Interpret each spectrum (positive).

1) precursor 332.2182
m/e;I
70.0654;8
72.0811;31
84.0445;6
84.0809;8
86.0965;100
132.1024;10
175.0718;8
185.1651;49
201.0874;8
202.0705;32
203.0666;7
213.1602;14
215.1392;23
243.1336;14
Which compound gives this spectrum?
Ion C15H30N3O5+, likely [M+H]+ of C15H29N3O5; structure open. Estimated probability 0.96. Observed at 0.7 min.
Peaks: m/z 70.0654 C4H8N+ | m/z 72.0811 C4H10N+ | m/z 84.0445 C4H6NO+ | m/z 84.0809 C5H10N+ | m/z 86.0965 C5H12N+ | m/z 132.1024 C6H14NO2+ | m/z 175.0718 C6H11N2O4+ (C9H19NO lost) | m/z 185.1651 C10H21N2O+ (C5H9NO4 lost) | m/z 201.0874 C8H13N2O4+ (C7H17NO lost) | m/z 202.0705 C8H12NO5+ (C7H18N2 lost) | m/z 203.0666 C7H11N2O5+ (C8H19N lost) | m/z 213.1602 C11H21N2O2+ (C4H9NO3 lost) | m/z 215.1392 C10H19N2O3+ (C5H11NO2 lost) | m/z 243.1336 C11H19N2O4+ (C4H11NO lost)

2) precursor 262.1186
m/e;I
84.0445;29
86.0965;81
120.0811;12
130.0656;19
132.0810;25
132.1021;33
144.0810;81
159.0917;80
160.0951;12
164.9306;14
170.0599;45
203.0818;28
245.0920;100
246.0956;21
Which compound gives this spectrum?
Formula C13H15N3O3, ion [M+H]+. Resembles Trp-gly (NC(Cc1c[nH]c2ccccc12)C(=O)NCC(=O)O) but not peak for peak; possibly an isomer. Belongs to Organic acids and derivatives / Carboxylic acids and derivatives. Observed at 1.2 min.
Peaks: m/z 130.0656 C9H8N+ (C4H8N2O3 lost) | m/z 132.0810 C9H10N+ (C4H6N2O3 lost) | m/z 144.0810 C10H10N+ (C3H6N2O3 lost) | m/z 159.0917 C10H11N2+ (C3H5NO3 lost) | m/z 170.0599 C11H8NO+ (C2H8N2O2 lost) | m/z 203.0818 C11H11N2O2+ (C2H5NO lost) | m/z 245.0920 C13H13N2O3+ (NH3 lost)

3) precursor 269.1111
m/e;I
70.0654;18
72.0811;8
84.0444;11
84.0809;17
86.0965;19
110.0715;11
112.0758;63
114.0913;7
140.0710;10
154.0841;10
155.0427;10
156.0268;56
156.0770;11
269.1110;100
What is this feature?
Ion C10H18N2NaO5+, likely [M+Na]+ of C10H18N2O5; structure open. Class: Carboxylic acids and derivatives. This ion alone may not settle the call. Estimated probability 0.92. Observed at 0.7 min.
Peaks: m/z 70.0654 C4H8N+ (C6H10NNaO5 lost) | m/z 72.0811 C4H10N+ (C6H8NNaO5 lost) | m/z 84.0444 C4H6NO+ (C6H12NNaO4 lost) | m/z 84.0809 C5H10N+ (C5H8NNaO5 lost) | m/z 86.0965 C5H12N+ (C5H6NNaO5 lost) | m/z 112.0758 C6H10NO+ (C4H8NNaO4 lost) | m/z 114.0913 C6H12NO+ (C4H6NNaO4 lost) | m/z 140.0710 C7H10NO2+ (C3H8NNaO3 lost) | m/z 154.0841 C6H13NNaO2+ (C4H5NO3 lost) | m/z 155.0427 C4H8N2NaO3+ (C6H10O2 lost) | m/z 156.0268 C4H7NNaO4+ (C6H11NO lost) | m/z 269.1110 precursor

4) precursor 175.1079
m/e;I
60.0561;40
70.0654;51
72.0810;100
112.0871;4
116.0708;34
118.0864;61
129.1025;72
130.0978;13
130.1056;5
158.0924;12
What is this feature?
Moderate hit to Gly-Val, C(N)C(=O)NC(C(=O)O)C(C)C; C7H14N2O3 as [M+H]+. The formula is firmer than the structure. Class: Carboxylic acids and derivatives. Observed at 0.4 min.
Peaks: m/z 70.0654 C4H8N+ (C3H7NO3 lost) | m/z 72.0810 C4H10N+ (C3H5NO3 lost) | m/z 116.0708 C5H10NO2+ (C2H5NO lost) | m/z 118.0864 C5H12NO2+ (C2H3NO lost) | m/z 129.1025 C6H13N2O+ (CH2O2 lost)

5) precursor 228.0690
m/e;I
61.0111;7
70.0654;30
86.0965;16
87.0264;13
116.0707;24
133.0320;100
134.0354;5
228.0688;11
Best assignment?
Best ion formula, uncertain: C10H14NO3S+. This ion alone may not settle the call. Estimated probability 0.69. Observed at 0.7 min.
Peaks: m/z 61.0111 C2H5S+ (C8H9NO3 lost) | m/z 70.0654 C4H8N+ (C6H6O3S lost) | m/z 87.0264 C4H7S+ (C6H7NO3 lost) | m/z 116.0707 C5H10NO2+ (C5H4OS lost) | m/z 133.0320 C5H9O2S+ (C5H5NO lost) | m/z 228.0688 precursor

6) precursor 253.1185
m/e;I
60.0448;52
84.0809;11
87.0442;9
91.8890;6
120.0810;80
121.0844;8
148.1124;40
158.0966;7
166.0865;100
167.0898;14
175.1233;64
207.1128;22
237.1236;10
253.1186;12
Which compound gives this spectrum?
Level 3: C12H16N2O4 | [M+H]+ | Ser-phe or isomer | NC(CO)C(=O)NC(Cc1ccccc1)C(=O)O. Class: Organic acids and derivatives / Carboxylic acids and derivatives. Observed at 0.9 min.
Peaks: m/z 60.0448 C2H6NO+ (C10H11NO3 lost) | m/z 84.0809 C5H10N+ (C7H7NO4 lost) | m/z 120.0810 C8H10N+ (C4H7NO4 lost) | m/z 166.0865 C9H12NO2+ (C3H5NO2 lost) | m/z 207.1128 C11H15N2O2+ (CH2O2 lost) | m/z 253.1186 precursor

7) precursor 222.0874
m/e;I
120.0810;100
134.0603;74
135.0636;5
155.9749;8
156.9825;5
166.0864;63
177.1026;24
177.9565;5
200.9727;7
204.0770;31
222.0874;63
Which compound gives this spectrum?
Best ion formula, uncertain: C10H12N3O3+. Estimated probability 0.57. Observed at 1.0 min.
Peaks: m/z 120.0810 C8H10N+ (C2H2N2O3 lost) | m/z 134.0603 C8H8NO+ (C2H4N2O2 lost) | m/z 166.0864 C9H12NO2+ (CN2O lost) | m/z 204.0770 C10H10N3O2+ (H2O lost) | m/z 222.0874 precursor

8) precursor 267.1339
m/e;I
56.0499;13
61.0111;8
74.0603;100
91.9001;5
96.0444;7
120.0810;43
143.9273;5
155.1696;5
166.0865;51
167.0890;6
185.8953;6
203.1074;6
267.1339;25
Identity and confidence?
Tentative: H-Thr-Phe-OH (C13H18N2O4, [M+H]+), CC(O)C(N)C(=O)NC(Cc1ccccc1)C(=O)O, or a close isomer. Compound class: Organic acids and derivatives / Carboxylic acids and derivatives. Observed at 1.0 min.
Peaks: m/z 56.0499 C3H6N+ | m/z 74.0603 C3H8NO+ (C10H11NO3 lost) | m/z 120.0810 C8H10N+ (C5H9NO4 lost) | m/z 166.0865 C9H12NO2+ (C4H7NO2 lost) | m/z 267.1339 precursor

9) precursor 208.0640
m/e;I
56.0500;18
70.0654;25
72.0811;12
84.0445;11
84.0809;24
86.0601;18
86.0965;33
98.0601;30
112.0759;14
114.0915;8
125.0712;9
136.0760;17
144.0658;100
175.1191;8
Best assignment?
Ion C7H14NO4S+, likely [M+H]+ of C7H13NO4S; structure open. Class: Carboxylic acids and derivatives. Estimated probability 0.74. Observed at 0.3 min.
Peaks: m/z 56.0500 C3H6N+ (C4H8O4S lost) | m/z 70.0654 C4H8N+ (C3H6O4S lost) | m/z 72.0811 C4H10N+ (C3H4O4S lost) | m/z 84.0445 C4H6NO+ (C3H8O3S lost) | m/z 84.0809 C5H10N+ (C2H4O4S lost) | m/z 86.0601 C4H8NO+ (C3H6O3S lost) | m/z 86.0965 C5H12N+ (C2H2O4S lost) | m/z 98.0601 C5H8NO+ (C2H6O3S lost) | m/z 112.0759 C6H10NO+ (CH4O3S lost) | m/z 114.0915 C6H12NO+ (CH2O3S lost) | m/z 144.0658 C6H10NO3+ (CH4OS lost)
Possible structures for C7H13NO4S [M+H]+ (probability): N-Acetylmethionine sulfoxide, CC(=O)NC(CCS(C)=O)C(=O)O 16% | none of these 84%

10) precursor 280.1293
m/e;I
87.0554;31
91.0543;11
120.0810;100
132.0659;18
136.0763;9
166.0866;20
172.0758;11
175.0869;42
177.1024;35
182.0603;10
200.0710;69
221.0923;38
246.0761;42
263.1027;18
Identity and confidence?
Level 2: asparaginyl-phenylalanine | C13H17N3O4 | [M+H]+ | N(C(=O)C(N)CC(N)=O)C(Cc1ccccc1)C(=O)O. (Organic acids and derivatives / Carboxylic acids and derivatives). Observed at 0.9 min.
Peaks: m/z 87.0554 C3H7N2O+ (C10H11NO3 lost) | m/z 91.0543 C7H7+ benzyl/tropylium | m/z 120.0810 C8H10N+ phenylalanine immonium | m/z 166.0866 C9H12NO2+ (C4H6N2O2 lost) | m/z 172.0758 C11H10NO+ (C2H8N2O3 lost) | m/z 175.0869 C10H11N2O+ (C3H7NO3 lost) | m/z 177.1024 C10H13N2O+ (C3H5NO3 lost) | m/z 182.0603 C12H8NO+ (CH10N2O3 lost) | m/z 200.0710 C12H10NO2+ (CH8N2O2 lost) | m/z 221.0923 C11H13N2O3+ (C2H5NO lost) | m/z 263.1027 C13H15N2O4+ (NH3 lost)

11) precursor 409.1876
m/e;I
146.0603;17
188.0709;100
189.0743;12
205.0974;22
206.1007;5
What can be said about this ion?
Composition C22H25N4O4+; not identified further. Class: Indoles and derivatives. Estimated probability 0.99. Observed at 1.0 min.
Peaks: m/z 146.0603 C9H8NO+ | m/z 188.0709 C11H10NO2+ | m/z 205.0974 C11H13N2O2+
Possible structures for C11H12N2O2 [2M+H]+ (probability): Tryptophan, NC(Cc1c[nH]c2ccccc12)C(=O)O 30% | none of these 70%

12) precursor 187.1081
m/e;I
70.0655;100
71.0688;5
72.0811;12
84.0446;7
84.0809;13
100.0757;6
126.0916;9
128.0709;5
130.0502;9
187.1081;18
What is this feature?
Ion C8H15N2O3+, likely [M+H]+ of C8H14N2O3; structure open. Class: Carboxylic acids and derivatives. Estimated probability 0.82. Observed at 0.3 min.
Peaks: m/z 70.0655 C4H8N+ (C4H7NO3 lost) | m/z 72.0811 C4H10N+ (C4H5NO3 lost) | m/z 84.0446 C4H6NO+ (C4H9NO2 lost) | m/z 84.0809 C5H10N+ (C3H5NO3 lost) | m/z 100.0757 C5H10NO+ (C3H5NO2 lost) | m/z 126.0916 C7H12NO+ (CH3NO2 lost) | m/z 128.0709 C6H10NO2+ (C2H5NO lost) | m/z 130.0502 C5H8NO3+ (C3H7N lost) | m/z 187.1081 precursor
Possible structures for C8H14N2O3 [M+H]+ (probability): H-pro-ala-oh, CC(NC(=O)C1CCCN1)C(=O)O 38% | none of these 62%

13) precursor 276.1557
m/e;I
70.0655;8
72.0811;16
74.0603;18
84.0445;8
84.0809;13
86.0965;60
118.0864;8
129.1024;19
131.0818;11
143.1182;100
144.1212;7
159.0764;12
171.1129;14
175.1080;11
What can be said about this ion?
Ion C11H22N3O5+, likely [M+H]+ of C11H21N3O5; structure open. Class: Polypeptides. Estimated probability 0.98. Observed at 0.4 min.
Peaks: m/z 70.0655 C4H8N+ | m/z 72.0811 C4H10N+ | m/z 74.0603 C3H8NO+ | m/z 84.0445 C4H6NO+ (C7H16N2O4 lost) | m/z 84.0809 C5H10N+ (C6H12N2O5 lost) | m/z 86.0965 C5H12N+ (C6H10N2O5 lost) | m/z 118.0864 C5H12NO2+ (C6H10N2O3 lost) | m/z 129.1024 C6H13N2O+ (C5H9NO4 lost) | m/z 131.0818 C5H11N2O2+ (C6H11NO3 lost) | m/z 143.1182 C7H15N2O+ (C4H7NO4 lost) | m/z 159.0764 C6H11N2O3+ (C5H11NO2 lost) | m/z 171.1129 C8H15N2O2+ (C3H7NO3 lost) | m/z 175.1080 C7H15N2O3+ (C4H7NO2 lost)
Possible structures for C11H21N3O5 [M+H]+ (probability): Gly-Leu-Ser, CC(C)CC(NC(=O)CN)C(=O)NC(CO)C(=O)O 15% | none of these 85%

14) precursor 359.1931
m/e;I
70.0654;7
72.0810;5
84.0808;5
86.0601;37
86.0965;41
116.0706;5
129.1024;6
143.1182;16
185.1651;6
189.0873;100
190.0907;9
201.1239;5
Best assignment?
Ion C15H27N4O6+, likely [M+H]+ of C15H26N4O6; structure open. Class: Carboxylic acids and derivatives. Estimated probability 0.96. Observed at 0.6 min.
Peaks: m/z 70.0654 C4H8N+ | m/z 72.0810 C4H10N+ | m/z 84.0808 C5H10N+ | m/z 86.0601 C4H8NO+ | m/z 86.0965 C5H12N+ | m/z 116.0706 C5H10NO2+ | m/z 129.1024 C6H13N2O+ | m/z 143.1182 C7H15N2O+ | m/z 185.1651 C10H21N2O+ (C5H6N2O5 lost) | m/z 189.0873 C7H13N2O4+ (C8H14N2O2 lost) | m/z 201.1239 C9H17N2O3+ (C6H10N2O3 lost)
Possible structures for C15H26N4O6 [M+H]+ (probability): CC(C)CC(NC(=O)CN)C(=O)N1CC(O)CC1C(=O)NCC(=O)O (in silico) 10% | CCC(C)C(NC(=O)CN)C(=O)N1CC(O)CC1C(=O)NCC(=O)O (in silico) 4% | none of these 86%

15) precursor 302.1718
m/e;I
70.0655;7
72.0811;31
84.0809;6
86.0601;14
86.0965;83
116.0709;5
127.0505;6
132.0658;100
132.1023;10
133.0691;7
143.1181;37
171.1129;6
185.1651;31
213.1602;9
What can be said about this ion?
Ion C13H24N3O5+, likely [M+H]+ of C13H23N3O5; structure open. Class: Carboxylic acids and derivatives. Estimated probability 0.97. Observed at 0.7 min.
Peaks: m/z 70.0655 C4H8N+ | m/z 72.0811 C4H10N+ | m/z 84.0809 C5H10N+ | m/z 86.0601 C4H8NO+ | m/z 86.0965 C5H12N+ | m/z 116.0709 C5H10NO2+ (C8H14N2O3 lost) | m/z 127.0505 C5H7N2O2+ (C8H17NO3 lost) | m/z 132.0658 C5H10NO3+ (C8H14N2O2 lost) | m/z 132.1023 C6H14NO2+ (C7H10N2O3 lost) | m/z 143.1181 C7H15N2O+ (C6H9NO4 lost) | m/z 171.1129 C8H15N2O2+ (C5H9NO3 lost) | m/z 185.1651 C10H21N2O+ (C3H3NO4 lost) | m/z 213.1602 C11H21N2O2+ (C2H3NO3 lost)
Possible structures for C13H23N3O5 [M+H]+ (probability): CCC(C)C(NC(=O)CN)C(=O)N1CC(O)CC1C(=O)O (in silico) 15% | CC(C)CC(NC(=O)CN)C(=O)N1CC(O)CC1C(=O)O 13% | none of these 72%

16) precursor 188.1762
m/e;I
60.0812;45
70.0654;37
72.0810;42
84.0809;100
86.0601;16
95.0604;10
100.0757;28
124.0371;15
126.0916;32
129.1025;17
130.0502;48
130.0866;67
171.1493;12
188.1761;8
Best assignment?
Composition C9H22N3O+; not identified further. Estimated probability 0.98. Observed at 0.2 min.
Peaks: m/z 60.0812 C3H10N+ (C6H12N2O lost) | m/z 70.0654 C4H8N+ (C5H14N2O lost) | m/z 72.0810 C4H10N+ (C5H12N2O lost) | m/z 84.0809 C5H10N+ (C4H12N2O lost) | m/z 86.0601 C4H8NO+ (C5H14N2 lost) | m/z 95.0604 C5H7N2+ (C4H15NO lost) | m/z 100.0757 C5H10NO+ (C4H12N2 lost) | m/z 129.1025 C6H13N2O+ (C3H9N lost) | m/z 171.1493 C9H19N2O+ (NH3 lost) | m/z 188.1761 precursor
Possible structures (probability): N1-Acetylspermidine, CC(=O)NCCCNCCCCN as [M+H]+ 15% | C[N+](C)(C)CC(=O)NCCCCN as [M]+ (in silico) 11% | none of these 74%

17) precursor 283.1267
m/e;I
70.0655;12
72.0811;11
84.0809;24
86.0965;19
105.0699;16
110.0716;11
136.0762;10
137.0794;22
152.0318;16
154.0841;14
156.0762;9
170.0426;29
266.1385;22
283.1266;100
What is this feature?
Ion C11H20N2NaO5+, likely [M+Na]+ of C11H20N2O5; structure open. Class: Carboxylic acids and derivatives. This ion alone may not settle the call. Estimated probability 0.92. Observed at 0.7 min.
Peaks: m/z 70.0655 C4H8N+ | m/z 72.0811 C4H10N+ | m/z 84.0809 C5H10N+ (C6H10NNaO5 lost) | m/z 86.0965 C5H12N+ (C6H8NNaO5 lost) | m/z 105.0699 C8H9+ (C3H11N2NaO5 lost) | m/z 136.0762 C8H10NO+ (C3H10NNaO4 lost) | m/z 152.0318 C5H7NNaO3+ (C6H13NO2 lost) | m/z 154.0841 C6H13NNaO2+ (C5H7NO3 lost) | m/z 170.0426 C5H9NNaO4+ (C6H11NO lost) | m/z 283.1266 precursor

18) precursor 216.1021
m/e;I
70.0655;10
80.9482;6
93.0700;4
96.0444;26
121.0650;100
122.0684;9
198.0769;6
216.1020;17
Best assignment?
Composition C13H14NO2+; not identified further. Estimated probability 1.00. Observed at 0.8 min.
Peaks: m/z 70.0655 C4H8N+ (C9H6O2 lost) | m/z 93.0700 C7H9+ (C6H5NO2 lost) | m/z 96.0444 C5H6NO+ (C8H8O lost) | m/z 121.0650 C8H9O+ (C5H5NO lost) | m/z 216.1020 precursor

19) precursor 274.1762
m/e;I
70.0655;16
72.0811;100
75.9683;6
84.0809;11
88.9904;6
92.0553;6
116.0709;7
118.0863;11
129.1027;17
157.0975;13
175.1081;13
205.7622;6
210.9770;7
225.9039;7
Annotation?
Ion C12H24N3O4+, likely [M+H]+ of C12H23N3O4; structure open. Estimated probability 0.95. Observed at 1.0 min.
Peaks: m/z 70.0655 C4H8N+ | m/z 72.0811 C4H10N+ | m/z 84.0809 C5H10N+ (C7H14N2O4 lost) | m/z 116.0709 C5H10NO2+ (C7H14N2O2 lost) | m/z 118.0863 C5H12NO2+ (C7H12N2O2 lost) | m/z 129.1027 C6H13N2O+ (C6H11NO3 lost) | m/z 157.0975 C7H13N2O2+ (C5H11NO2 lost) | m/z 175.1081 C7H15N2O3+ (C5H9NO lost)
Possible structures for C12H23N3O4 [M+H]+ (probability): Val-Gly-Val, CC(C)C(N)C(=O)NCC(=O)NC(C(=O)O)C(C)C 50% | none of these 50%

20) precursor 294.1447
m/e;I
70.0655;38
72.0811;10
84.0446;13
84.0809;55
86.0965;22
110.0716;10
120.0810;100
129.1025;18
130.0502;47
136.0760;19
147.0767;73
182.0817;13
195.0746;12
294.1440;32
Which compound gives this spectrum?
Phe-Gln, NC(=O)CCC(NC(=O)C(N)Cc1ccccc1)C(=O)O or a close isomer (C14H19N3O4, [M+H]+). Class: Carboxylic acids and derivatives. Estimated probability 0.90. Observed at 0.5 min.
Peaks: m/z 70.0655 C4H8N+ | m/z 72.0811 C4H10N+ | m/z 84.0446 C4H6NO+ | m/z 84.0809 C5H10N+ | m/z 86.0965 C5H12N+ | m/z 110.0716 C5H8N3+ (C9H12O4 lost) | m/z 120.0810 C8H10N+ (C6H10N2O4 lost) | m/z 129.1025 C6H13N2O+ (C8H7NO3 lost) | m/z 130.0502 C5H8NO3+ (C9H12N2O lost) | m/z 136.0760 C8H10NO+ (C6H10N2O3 lost) | m/z 147.0767 C5H11N2O3+ (C9H9NO lost) | m/z 182.0817 C9H12NO3+ (C5H8N2O lost) | m/z 294.1440 precursor
Possible structures for C14H19N3O4 [M+H]+ (probability): Phe-Gln, NC(=O)CCC(NC(=O)C(N)Cc1ccccc1)C(=O)O 90% | none of these 10%

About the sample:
Source: Mus musculus
Acquired on: Q Exactive
Study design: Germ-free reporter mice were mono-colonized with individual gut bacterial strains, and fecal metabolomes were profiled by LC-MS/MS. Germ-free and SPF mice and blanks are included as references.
Treatment: mono-colonized with Fusobacterium mortiforum
Material: feces
Data set: Mono-Colonized GF Reporter Mice
